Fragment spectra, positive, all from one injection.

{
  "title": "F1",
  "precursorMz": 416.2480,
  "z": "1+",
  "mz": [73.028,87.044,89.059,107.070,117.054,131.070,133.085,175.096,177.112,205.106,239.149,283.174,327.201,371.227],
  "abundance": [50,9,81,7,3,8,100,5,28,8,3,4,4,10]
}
Likely formula C17H34O10 ([M+NH4]+, ion C17H38NO10+). It comes off at 227 s.
Fragment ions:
- 73.028: C3H5O2+
- 87.044: C4H7O2+
- 89.059: C4H9O2+
- 107.070: C4H11O3+
- 131.070: C6H11O3+
- 133.085: C6H13O3+
- 175.096: C8H15O4+
- 177.112: C8H17O4+
- 205.106: C9H17O5+
- 283.174: C12H27O7+
- 371.227: C16H35O9+
Structure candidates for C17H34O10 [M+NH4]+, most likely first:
- COC(=O)COCCOCCOCCOCCOCCOCCOCCO: 21%
- O=COCCOCCOCCOCCOCCOCCOCCOCCO (in silico): 10%
- O=C(O)CCOCCOCCOCCOCCOCCOCCOCCO: 5%
- something else: 64%

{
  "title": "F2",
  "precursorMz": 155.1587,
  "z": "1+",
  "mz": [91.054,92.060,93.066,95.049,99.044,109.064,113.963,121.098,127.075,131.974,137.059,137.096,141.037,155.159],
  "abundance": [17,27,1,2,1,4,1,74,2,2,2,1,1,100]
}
No annotation. It comes off at 164 s.

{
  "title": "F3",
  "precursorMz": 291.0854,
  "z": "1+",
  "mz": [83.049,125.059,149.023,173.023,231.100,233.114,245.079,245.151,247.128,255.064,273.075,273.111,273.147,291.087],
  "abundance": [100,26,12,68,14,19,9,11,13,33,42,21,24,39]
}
Likely formula C15H14O6 ([M+H]+, ion C15H15O6+). It comes off at 308 s.
Fragment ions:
- 83.049: C5H7O+
- 125.059: C7H9O2+
- 149.023: C8H5O3+
- 245.079: C14H13O4+
- 255.064: C15H11O4+
- 273.075: C15H13O5+
- 291.087: C15H15O6+ (precursor)

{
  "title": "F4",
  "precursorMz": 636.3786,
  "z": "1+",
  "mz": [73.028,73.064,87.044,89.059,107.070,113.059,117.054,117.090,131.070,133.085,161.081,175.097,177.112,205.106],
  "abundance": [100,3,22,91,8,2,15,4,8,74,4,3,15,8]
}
Likely formula C27H54O15 ([M+NH4]+, ion C27H58NO15+). Likely class: Carboxylic acids and derivatives. It comes off at 282 s.
Fragment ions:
- 73.028: C3H5O2+
- 87.044: C4H7O2+
- 89.059: C4H9O2+
- 107.070: C4H11O3+
- 117.054: C5H9O3+
- 131.070: C6H11O3+
- 133.085: C6H13O3+
- 177.112: C8H17O4+
- 205.106: C9H17O5+
Structure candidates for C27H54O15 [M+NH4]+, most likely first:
- O=C(O)CCOCCOCCOCCOCCOCCOCCOCCOCCOCCOCCOCCOCCO: 16%
- O=COCCOCCOCCOCCOCCOCCOCCOCCOCCOCCOCCOCCOCCO (in silico): 11%
- COC(=O)COCCOCCOCCOCCOCCOCCOCCOCCOCCOCCOCCOCCO: 7%
- something else: 66%

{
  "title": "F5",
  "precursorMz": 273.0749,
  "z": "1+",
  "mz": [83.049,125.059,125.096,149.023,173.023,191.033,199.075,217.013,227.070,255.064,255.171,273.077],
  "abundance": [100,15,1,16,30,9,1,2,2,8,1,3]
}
Composition C15H13O5+; not identified further. It comes off at 309 s.
Fragment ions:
- 83.049: C5H7O+
- 125.059: C7H9O2+
- 149.023: C8H5O3+
- 191.033: C10H7O4+
- 255.064: C15H11O4+
- 273.077: C15H13O5+ (precursor)

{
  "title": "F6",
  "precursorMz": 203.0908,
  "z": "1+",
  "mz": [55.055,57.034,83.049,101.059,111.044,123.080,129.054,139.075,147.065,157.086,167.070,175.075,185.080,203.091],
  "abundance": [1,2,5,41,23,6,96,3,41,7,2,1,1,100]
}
Likely formula C9H14O5 ([M+H]+, ion C9H15O5+). It comes off at 131 s.
Fragment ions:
- 83.049: C5H7O+
- 101.059: C5H9O2+
- 111.044: C6H7O2+
- 123.080: C8H11O+
- 129.054: C6H9O3+
- 147.065: C6H11O4+
- 157.086: C8H13O3+
- 203.091: C9H15O5+ (precursor)
Structure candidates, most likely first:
- 6-(2,3-dihydroxypropoxy)-6-oxohexanoic acid, O=C(O)CCCCC(=O)OCC(O)CO as [M+H-H2O]+: 9%
- 6-(oxiran-2-ylmethoxy)-6-oxohexanoic acid, O=C(O)CCCCC(=O)OCC1CO1 as [M+H]+: 3%
- O=C1CCCCC(=O)OCC(O)CO1 as [M+H]+ (in silico): 3%
- something else: 85%

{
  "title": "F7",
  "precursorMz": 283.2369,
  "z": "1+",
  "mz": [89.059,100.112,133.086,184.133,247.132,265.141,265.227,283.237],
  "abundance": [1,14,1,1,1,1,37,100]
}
Likely formula C16H30N2O2 ([M+H]+, ion C16H31N2O2+). It comes off at 293 s.
Fragment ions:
- 100.112: C6H14N+
- 265.227: C16H29N2O+
- 283.237: C16H31N2O2+ (precursor)
Structure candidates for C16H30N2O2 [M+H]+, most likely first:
- 1,8-diazacyclooctadecane-9,18-dione, O=C1CCCCCCCCC(=O)NCCCCCCN1: 45%
- something else: 55%

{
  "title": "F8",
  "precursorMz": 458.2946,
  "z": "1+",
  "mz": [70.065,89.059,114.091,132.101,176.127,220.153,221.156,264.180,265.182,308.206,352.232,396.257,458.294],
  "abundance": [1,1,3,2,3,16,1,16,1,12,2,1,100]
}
Tentative composition C20H44NO10+. It comes off at 162 s.
Fragment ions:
- 114.091: C6H12NO+
- 132.101: C6H14NO2+
- 176.127: C8H18NO3+
- 220.153: C10H22NO4+
- 264.180: C12H26NO5+
- 308.206: C14H30NO6+
- 352.232: C16H34NO7+
- 396.257: C18H38NO8+
- 458.294: C20H44NO10+ (precursor)

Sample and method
Source given for the study: environmental samples
MS platform: LTQ Orbitrap Elite
Study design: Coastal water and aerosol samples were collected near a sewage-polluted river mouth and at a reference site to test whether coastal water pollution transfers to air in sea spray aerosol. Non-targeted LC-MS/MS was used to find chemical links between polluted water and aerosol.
Material: sea spray aerosol on filter
Data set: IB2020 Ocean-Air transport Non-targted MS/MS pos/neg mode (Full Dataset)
